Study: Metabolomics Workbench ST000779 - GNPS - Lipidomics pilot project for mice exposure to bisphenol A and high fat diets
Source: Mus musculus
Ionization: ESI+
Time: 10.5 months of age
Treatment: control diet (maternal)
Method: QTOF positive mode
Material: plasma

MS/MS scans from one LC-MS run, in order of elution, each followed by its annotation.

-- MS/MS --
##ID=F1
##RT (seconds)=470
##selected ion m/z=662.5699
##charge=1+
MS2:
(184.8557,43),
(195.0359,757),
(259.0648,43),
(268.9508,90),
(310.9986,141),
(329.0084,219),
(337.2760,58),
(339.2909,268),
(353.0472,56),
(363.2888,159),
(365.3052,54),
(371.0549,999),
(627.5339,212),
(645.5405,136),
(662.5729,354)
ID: diacylglycerol; DG 38:4; C41H72O5; [M+NH4]+. Only the total of carbons and double bonds is known.
Assigned peaks: 337.2760: C21H37O3+; 339.2909: C21H39O3+; 363.2888: C23H39O3+; 365.3052: C23H41O3+; 627.5339: C41H71O4+ loss of H2O + NH3; 662.5729: precursor

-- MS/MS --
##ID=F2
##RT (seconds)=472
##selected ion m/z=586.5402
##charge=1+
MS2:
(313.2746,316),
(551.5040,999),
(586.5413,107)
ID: Lipid: DG 16:0_16:0 (C35H68O5, [M+NH4]+).
Assigned peaks: 313.2746: C19H37O3+; 551.5040: C35H67O4+ loss of H2O + NH3; 586.5413: precursor

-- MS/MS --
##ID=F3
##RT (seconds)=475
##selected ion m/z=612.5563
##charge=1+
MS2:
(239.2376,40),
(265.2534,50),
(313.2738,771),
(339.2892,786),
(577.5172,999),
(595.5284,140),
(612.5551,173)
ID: Level 3: DG 16:0_18:1 | C37H70O5 | [M+NH4]+. Chain lengths come from the fragments; sn-positions and double-bond positions are open.
Assigned peaks: 239.2376: C16H31O+; 265.2534: C18H33O+; 313.2738: C19H37O3+; 339.2892: C21H39O3+; 595.5284: C37H71O5+ loss of NH3; 612.5551: precursor

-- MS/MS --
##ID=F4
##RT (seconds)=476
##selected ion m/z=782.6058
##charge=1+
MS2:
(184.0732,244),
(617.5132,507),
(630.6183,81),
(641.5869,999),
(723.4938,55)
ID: The ion is C45H85NO7P+. Class: Glycerophospholipids.
Assigned peaks: 184.0732: C5H15NO4P+; 630.6183: C42H80NO2+; 641.5869: C43H77O3+

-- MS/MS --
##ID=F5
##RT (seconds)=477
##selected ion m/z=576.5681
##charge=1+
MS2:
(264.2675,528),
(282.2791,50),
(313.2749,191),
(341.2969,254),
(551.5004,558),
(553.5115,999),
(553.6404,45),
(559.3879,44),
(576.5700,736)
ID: Formula only (level 4): ion C38H74NO2+; adduct uncertain.
Assigned peaks: 282.2791: C18H36NO+; 576.5700: precursor

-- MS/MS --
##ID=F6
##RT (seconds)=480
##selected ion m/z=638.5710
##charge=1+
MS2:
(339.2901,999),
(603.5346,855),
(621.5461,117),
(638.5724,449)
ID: DG 18:1_18:1, C39H72O5, [M+NH4]+; diacylglycerol by its class-specific fragments.
Assigned peaks: 339.2901: C21H39O3+; 603.5346: C39H71O4+ loss of H2O + NH3; 621.5461: C39H73O5+ loss of NH3; 638.5724: precursor

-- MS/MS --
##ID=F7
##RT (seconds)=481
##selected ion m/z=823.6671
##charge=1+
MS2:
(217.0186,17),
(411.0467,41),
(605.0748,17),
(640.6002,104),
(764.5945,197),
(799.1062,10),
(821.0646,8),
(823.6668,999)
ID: Lipid SM 41:1;O2 (C46H93N2O6P, [M+Na]+); chains and positions are not fixed.
Assigned peaks: 640.6002: C41H79NNaO2+; 764.5945: C43H84NNaO6P+ loss of C3H9N; 823.6668: precursor

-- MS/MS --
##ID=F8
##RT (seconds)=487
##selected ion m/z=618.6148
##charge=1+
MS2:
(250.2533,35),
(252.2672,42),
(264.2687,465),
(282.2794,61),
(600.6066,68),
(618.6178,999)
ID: The ion is C41H80NO2+.
Assigned peaks: 250.2533: C17H32N+; 264.2687: C18H34N+; 282.2794: C18H36NO+; 600.6066: C41H78NO+ loss of H2O; 618.6178: precursor

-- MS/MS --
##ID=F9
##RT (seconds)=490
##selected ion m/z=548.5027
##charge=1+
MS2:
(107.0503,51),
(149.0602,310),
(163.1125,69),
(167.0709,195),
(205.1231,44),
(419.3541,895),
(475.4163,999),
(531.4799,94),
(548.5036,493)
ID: The ion is C35H66NO3+. Class: Fatty Acyls.
Assigned peaks: 107.0503: C7H7O+; 149.0602: C9H9O2+; 163.1125: C11H15O+; 167.0709: C9H11O3+; 205.1231: C13H17O2+; 419.3541: C27H47O3+; 475.4163: C31H55O3+ loss of C4H11N; 531.4799: C35H63O3+ loss of NH3; 548.5036: precursor

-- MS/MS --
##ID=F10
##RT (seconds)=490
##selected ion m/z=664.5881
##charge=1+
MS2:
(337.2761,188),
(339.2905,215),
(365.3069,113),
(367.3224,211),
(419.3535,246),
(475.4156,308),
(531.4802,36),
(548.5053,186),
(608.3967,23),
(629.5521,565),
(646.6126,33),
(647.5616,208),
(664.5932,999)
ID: The ion is C41H78NO5+.
Assigned peaks: 337.2761: C21H37O3+; 339.2905: C21H39O3+; 365.3069: C23H41O3+; 367.3224: C23H43O3+; 419.3535: C27H47O3+; 475.4156: C31H55O3+; 531.4802: C35H63O3+; 548.5053: C35H66NO3+; 629.5521: C41H73O4+ loss of H2O + NH3; 647.5616: C41H75O5+ loss of NH3; 664.5932: precursor

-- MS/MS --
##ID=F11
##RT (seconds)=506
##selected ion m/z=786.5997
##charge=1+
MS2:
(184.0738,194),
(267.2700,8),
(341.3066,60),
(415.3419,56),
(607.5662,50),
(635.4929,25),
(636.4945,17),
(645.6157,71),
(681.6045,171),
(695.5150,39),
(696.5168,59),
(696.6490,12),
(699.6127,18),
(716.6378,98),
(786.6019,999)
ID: [M+H]+ of PC 36:2, C44H84NO8P (rule-based lipid annotation).
Assigned peaks: 184.0738: C5H15NO4P+; 267.2700: C18H35O+; 341.3066: C21H41O3+; 415.3419: C24H47O5+; 607.5662: C39H75O4+; 786.6019: precursor

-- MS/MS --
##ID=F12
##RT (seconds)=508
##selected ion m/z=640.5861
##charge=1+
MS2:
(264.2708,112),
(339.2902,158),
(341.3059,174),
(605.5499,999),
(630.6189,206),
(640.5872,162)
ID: C39H78NO5+; most likely C39H74O5 as [M+NH4]+. No structure assigned. Class: Glycerolipids.
Assigned peaks: 264.2708: C18H34N+; 339.2902: C21H39O3+; 341.3059: C21H41O3+; 605.5499: C39H73O4+ loss of H2O + NH3; 640.5872: precursor
